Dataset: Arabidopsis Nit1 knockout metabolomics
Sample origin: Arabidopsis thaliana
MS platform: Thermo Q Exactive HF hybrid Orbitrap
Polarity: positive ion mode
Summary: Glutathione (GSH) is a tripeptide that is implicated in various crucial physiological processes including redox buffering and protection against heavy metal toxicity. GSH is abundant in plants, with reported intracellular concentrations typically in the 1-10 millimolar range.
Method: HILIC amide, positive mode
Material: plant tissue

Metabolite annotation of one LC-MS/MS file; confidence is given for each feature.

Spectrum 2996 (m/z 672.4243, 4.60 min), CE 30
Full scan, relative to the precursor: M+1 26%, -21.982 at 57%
strong (>30%): 184.0736 [C5H15NO4P+]
medium (5-30%): 86.0965 [C5H12N+] 672.4243 [precursor]
Composition C35H63NO9P+; not identified further. Likely class: Glycerophospholipids.

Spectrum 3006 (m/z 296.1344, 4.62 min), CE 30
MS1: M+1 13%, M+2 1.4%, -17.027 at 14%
strong (>30%): 99.0442 [C5H7O2+] 117.0548 [C5H9O3+]
medium (5-30%): 71.0493 [C4H7O+]
Composition C11H22NO8+; not identified further.

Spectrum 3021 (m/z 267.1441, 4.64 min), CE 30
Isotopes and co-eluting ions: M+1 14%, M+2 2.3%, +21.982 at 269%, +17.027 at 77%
strong (>30%): 85.0285 [C4H5O2+] 87.0806 [C5H11O+]
medium (5-30%): 69.0700 [C5H9+] 97.0286 [C5H5O2+] 127.0392 [C6H7O3+] 145.0495 [C6H9O4+]
C11H23O7+; most likely C11H22O7 as [M+H]+. No structure assigned. Likely class: Fatty Acyls.
Possible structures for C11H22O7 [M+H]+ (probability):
  2-(hydroxymethyl)-6-(4-hydroxypentoxy)oxane-3,4,5-triol, CC(O)CCCOC1OC(CO)C(O)C(O)C1O: 0.15
  CC(CCO)COC1OC(CO)C(O)C(O)C1O (in silico): 0.03
  something else: 0.82

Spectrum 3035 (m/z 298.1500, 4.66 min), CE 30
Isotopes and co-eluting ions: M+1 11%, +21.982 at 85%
strong (>30%): 101.0599 [C5H9O2+] 119.0705 [C5H11O3+] 136.0620
medium (5-30%): 59.0495 [C3H7O+]
weak (<5%): 55.0547 [C4H7+] 83.0494 [C5H7O+]
C11H24NO8+; most likely C11H20O8 as [M+NH4]+. No structure assigned.

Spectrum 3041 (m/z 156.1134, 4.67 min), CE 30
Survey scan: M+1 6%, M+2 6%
strong (>30%): 111.0918 [C6H11N2+ (loss of CH3NO)]
medium (5-30%): 84.0809 [C5H10N+ (loss of C2H4N2O)] 112.0758 [C6H10NO+ (loss of CH4N2)] 156.1136 [precursor]
weak (<5%): 83.0857 [C6H11+ (loss of CH3N3O)]
C7H14N3O+; most likely C7H13N3O as [M+H]+. No structure assigned. Likely class: Carboxylic acids and derivatives.

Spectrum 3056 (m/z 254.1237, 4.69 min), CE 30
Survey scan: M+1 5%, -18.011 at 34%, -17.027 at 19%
strong (>30%): 75.0442 [C3H7O2+] 85.0286 [C4H5O2+] 127.0392 [C6H7O3+] 145.0497 [C6H9O4+]
medium (5-30%): 69.0338 [C4H5O+] 91.0393 [C3H7O3+] 97.0287 [C5H5O2+] 163.0608 [C6H11O5+ (loss of C3H9NO2)] 213.7540
C9H20NO7+; most likely C9H16O7 as [M+NH4]+. No structure assigned.
Possible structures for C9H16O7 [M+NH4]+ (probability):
  CC(=O)COC1OC(CO)C(O)C(O)C1O: 0.14
  2-(hydroxymethyl)-6-(oxiran-2-ylmethoxy)oxane-3,4,5-triol, OCC1OC(OCC2CO2)C(O)C(O)C1O: 0.08
  COC1COC2C(O1)OC(CO)C(O)C2O: 0.03
  something else: 0.75

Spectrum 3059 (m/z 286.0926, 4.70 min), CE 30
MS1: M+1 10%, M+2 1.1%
strong (>30%): 124.0395 [C6H6NO2+]
medium (5-30%): 286.0924 [precursor]
Composition C12H16NO7+; not identified further.
Possible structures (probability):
  N-Glucosylnicotinate, O=C(O)c1ccc[n+](C2OC(CO)C(O)C(O)C2O)c1 as [M]+: 0.15
  O=CC(O)C(O)C(O)C(O)COC(=O)c1ccncc1 as [M+H]+: 0.07
  Buchananine, O=C(OCC1OC(O)C(O)C(O)C1O)c1cccnc1 as [M+H]+: 0.04
  something else: 0.74

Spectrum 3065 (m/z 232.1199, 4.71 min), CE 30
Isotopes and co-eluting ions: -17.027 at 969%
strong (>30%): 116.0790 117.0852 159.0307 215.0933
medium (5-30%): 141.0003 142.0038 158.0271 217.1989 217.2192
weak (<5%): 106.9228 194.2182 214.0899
No confident match or formula.

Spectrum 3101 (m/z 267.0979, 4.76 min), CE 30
strong (>30%): 150.0551 [C8H8NO2+]
medium (5-30%): 267.0978 [precursor]
C12H15N2O5+; most likely C12H14N2O5 as [M+H]+. No structure assigned.
Possible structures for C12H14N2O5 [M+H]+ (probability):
  O=C(O)CCC(=O)NC(Cc1ccncc1)C(=O)O (in silico): 0.16
  something else: 0.84

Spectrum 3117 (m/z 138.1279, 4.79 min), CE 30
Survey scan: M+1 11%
strong (>30%): 138.1279 [precursor]
medium (5-30%): 79.0543 [C6H7+ (loss of C3H9N)] 81.0700 [C6H9+ (loss of C3H7N)] 93.0700 [C7H9+ (loss of C2H7N)] 96.0809 [C6H10N+ (loss of C3H6)] 121.1014 [C9H13+ (loss of NH3)]
weak (<5%): 55.0545 [C4H7+ (loss of C5H9N)] 56.0499 [C3H6N+ (loss of C6H10)] 58.0653 [C3H8N+ (loss of C6H8)] 67.0545 [C5H7+ (loss of C4H9N)] 70.0652 [C4H8N+ (loss of C5H8)] 72.0807 [C4H10N+ (loss of C5H6)] 82.0652 [C5H8N+ (loss of C4H8)] 83.0727 95.0857 [C7H11+ (loss of C2H5N)] 109.0520 110.0605 110.0967 [C7H12N+ (loss of C2H4)]
Composition C9H16N+; not identified further.

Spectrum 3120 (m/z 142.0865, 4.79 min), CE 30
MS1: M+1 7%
strong (>30%): 96.0809 [C6H10N+ (loss of CH2O2)] 142.0865 [precursor]
medium (5-30%): 68.0497 [C4H6N+ (loss of C3H6O2)]
weak (<5%): 70.0653 [C4H8N+ (loss of C3H4O2)]
Composition C7H12NO2+; not identified further. Likely class: Carboxylic acids and derivatives.

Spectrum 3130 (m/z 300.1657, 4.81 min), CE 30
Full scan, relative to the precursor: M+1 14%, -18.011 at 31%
strong (>30%): 59.0495 [C3H7O+] 121.0861 [C5H13O3+]
medium (5-30%): 85.0284 [C4H5O2+] 89.0598 [C4H9O2+] 103.0756 [C5H11O2+]
Composition C11H26NO8+; not identified further.

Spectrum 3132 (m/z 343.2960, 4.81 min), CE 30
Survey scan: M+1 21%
strong (>30%): 240.2324 [C15H30NO+]
medium (5-30%): 215.1839
weak (<5%): 147.0475 214.1805 [C12H24NO2+]
Composition C19H39N2O3+; not identified further.

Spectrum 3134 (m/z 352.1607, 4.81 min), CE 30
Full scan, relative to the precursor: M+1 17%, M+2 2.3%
strong (>30%): 95.0493 [C6H7O+] 155.0703 [C8H11O3+]
medium (5-30%): 67.0544 [C5H7+] 123.0442 [C7H7O2+]
weak (<5%): 146.0603
Composition C14H26NO9+; not identified further.

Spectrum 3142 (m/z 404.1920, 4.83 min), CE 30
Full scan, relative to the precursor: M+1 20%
strong (>30%): 99.0442 [C5H7O2+] 133.1014 [C10H13+] 161.0962 [C11H13O+] 179.1069 [C11H15O2+] 189.0913 [C12H13O2+] 225.1124 [C12H17O4+]
medium (5-30%): 71.0492 [C4H7O+] 81.0699 [C6H9+] 85.0284 [C4H5O2+] 93.0700 [C7H9+] 97.0287 [C5H5O2+] 105.0700 [C8H9+] 107.0855 [C8H11+] 111.0806 [C7H11O+] 137.0597 [C8H9O2+] 145.0502 [C6H9O4+] 151.1118 [C10H15O+] 163.1117 [C11H15O+] 207.1016 [C12H15O3+]
weak (<5%): 242.1391 [C12H20NO4+]
C18H30NO9+; most likely C18H26O9 as [M+NH4]+. No structure assigned.

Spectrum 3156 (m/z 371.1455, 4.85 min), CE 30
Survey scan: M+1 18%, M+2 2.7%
strong (>30%): 146.0602 [C9H8NO+] 147.0638 174.0552 [C10H8NO2+] 192.0657 [C10H10NO3+]
medium (5-30%): 175.0587 208.0427 209.0458
weak (<5%): 268.2631
C16H23N2O8+; most likely C16H19NO8 as [M+NH4]+. No structure assigned.
Possible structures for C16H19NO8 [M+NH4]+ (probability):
  2-oxindole-3-acetyl-glucose, O=C(CC1C(=O)Nc2ccccc21)OC1OC(CO)C(O)C(O)C1O: 0.35
  O=C(O)Cc1cn(OC2OC(CO)C(O)C(O)C2O)c2ccccc12: 0.03
  O=C(O)CC1C(=O)N(C2OC(CO)C(O)C(O)C2O)c2ccccc21: 0.03
  something else: 0.59

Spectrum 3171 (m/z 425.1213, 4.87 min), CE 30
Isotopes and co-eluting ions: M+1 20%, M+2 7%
strong (>30%): 425.1209 [precursor]
medium (5-30%): 263.0684 [C12H16KO4+]
weak (<5%): 304.2148
C18H26KO9+; most likely C18H26O9 as [M+K]+. No structure assigned. This ion alone may not settle the call.

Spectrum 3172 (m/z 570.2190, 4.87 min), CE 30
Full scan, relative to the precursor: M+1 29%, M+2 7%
strong (>30%): 137.0599 [C8H9O2+] 201.0549 [C12H9O3+] 219.0654 [C12H11O4+] 325.1073
medium (5-30%): 133.0282 [C8H5O2+] 147.0445 [C9H7O2+] 149.0600 [C9H9O2+] 150.0674 151.0756 [C9H11O2+] 161.0600 [C10H9O2+] 162.0677 [C10H10O2+•] 175.0389 [C10H7O3+] 177.0549 [C10H9O3+] 179.0705 [C10H11O3+] 193.0503 [C10H9O4+] 265.0865 [C17H13O3+] 293.0789 307.0974 [C19H15O4+] 323.0913 337.1084 343.1176 [C19H19O6+] 355.1182
C26H36NO13+; most likely C26H32O13 as [M+NH4]+. No structure assigned.
Possible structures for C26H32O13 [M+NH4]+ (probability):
  COc1cc(C=CC(=O)O)ccc1OC(CO)C(O)c1ccc(OC2OC(CO)C(O)C(O)C2O)c(OC)c1: 0.08
  COc1cc(C(OC2OC(CO)C(O)C(O)C2O)C(CO)Oc2ccc(C=CC(=O)O)cc2OC)ccc1O (in silico): 0.05
  something else: 0.87

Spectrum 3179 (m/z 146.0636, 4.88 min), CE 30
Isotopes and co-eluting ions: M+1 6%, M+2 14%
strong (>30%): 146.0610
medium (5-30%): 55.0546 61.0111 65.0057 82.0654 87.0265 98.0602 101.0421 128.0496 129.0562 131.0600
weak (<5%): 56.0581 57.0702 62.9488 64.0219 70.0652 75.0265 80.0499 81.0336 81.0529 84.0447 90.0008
Unknown.

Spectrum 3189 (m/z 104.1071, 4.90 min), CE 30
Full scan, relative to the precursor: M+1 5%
strong (>30%): 104.1072 [precursor]
medium (5-30%): 60.0811 [C3H10N+ protonated trimethylamine]
weak (<5%): 58.0654 [C3H8N+ dimethyliminium]
Choline, C[N+](C)(C)CCO; C5H14NO, [M]+. No standard was run. Likely class: Organonitrogen compounds.
Possible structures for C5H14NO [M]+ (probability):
  Choline, C[N+](C)(C)CCO: 0.93
  something else: 0.07

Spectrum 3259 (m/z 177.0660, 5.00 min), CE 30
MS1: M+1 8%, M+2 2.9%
strong (>30%): 149.0711 [C8H9N2O+ (loss of CO)]
medium (5-30%): 122.0601 [C7H8NO+ (loss of C2HNO)] 132.0445 [C8H6NO+ (loss of CH3NO)] 150.0552 [C8H8NO2+ (loss of HCN)] 177.0665 [precursor]
C9H9N2O2+; most likely C9H8N2O2 as [M+H]+. No structure assigned. Likely class: Indoles and derivatives.
Possible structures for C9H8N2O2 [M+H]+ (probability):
  N-(5-hydroxy-1H-indol-3-yl)formamide, O=CNc1c[nH]c2ccc(O)cc12: 0.48
  N-(4-hydroxy-1H-indol-3-yl)formamide, O=CNc1c[nH]c2cccc(O)c12: 0.04
  something else: 0.48

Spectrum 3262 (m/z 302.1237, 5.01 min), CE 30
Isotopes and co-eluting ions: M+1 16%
strong (>30%): 70.0653 [C4H8N+] 112.0758 [C6H10NO+] 140.0708 [C7H10NO2+] 158.0813 [C7H12NO3+]
medium (5-30%): 69.0337 [C4H5O+] 127.0389 [C6H7O3+] 302.1241 [precursor]
Composition C13H20NO7+; not identified further.

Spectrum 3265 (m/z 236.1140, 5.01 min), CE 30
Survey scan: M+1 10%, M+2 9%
strong (>30%): 55.0546 [C4H7+] 69.0701 [C5H9+] 79.0544 [C6H7+] 82.0653 [C5H8N+] 93.0700 [C7H9+] 95.0856 [C7H11+] 96.0809 [C6H10N+] 121.1014 [C9H13+] 138.1279 [C9H16N+ (loss of CH6OS2)]
medium (5-30%): 56.0499 [C3H6N+] 61.0109 [C2H5S+] 67.0545 [C5H7+] 70.0653 [C4H8N+] 80.9828 [CH5S2+] 81.0699 [C6H9+] 84.0810 [C5H10N+] 87.0263 [C4H7S+] 110.0969 [C7H12N+] 143.0888 [C8H15S+ (loss of C2H7NOS)] 155.0891 [C9H15S+ (loss of CH7NOS)] 170.0994 [C9H16NS+ (loss of CH6OS)] 236.1142 [precursor]
Ion formula probably C10H22NOS2+.

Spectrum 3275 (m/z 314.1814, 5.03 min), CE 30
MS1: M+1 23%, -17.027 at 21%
strong (>30%): 59.0495 [C3H7O+] 117.0912 [C6H13O2+] 135.1017 [C6H15O3+]
medium (5-30%): 212.9178 212.9429
weak (<5%): 85.0285 [C4H5O2+]
C12H28NO8+; most likely C12H24O8 as [M+NH4]+. No structure assigned. Likely class: Organooxygen compounds.

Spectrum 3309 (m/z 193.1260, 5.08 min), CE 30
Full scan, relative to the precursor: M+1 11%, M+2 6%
strong (>30%): 69.0700 [C5H9+]
medium (5-30%): 55.0546 [C4H7+] 111.1169 [C8H15+ (loss of CH6O2S)] 175.1153 [C9H19OS+ (loss of H2O)] 193.1259 [precursor]
Composition C9H21O2S+; not identified further.
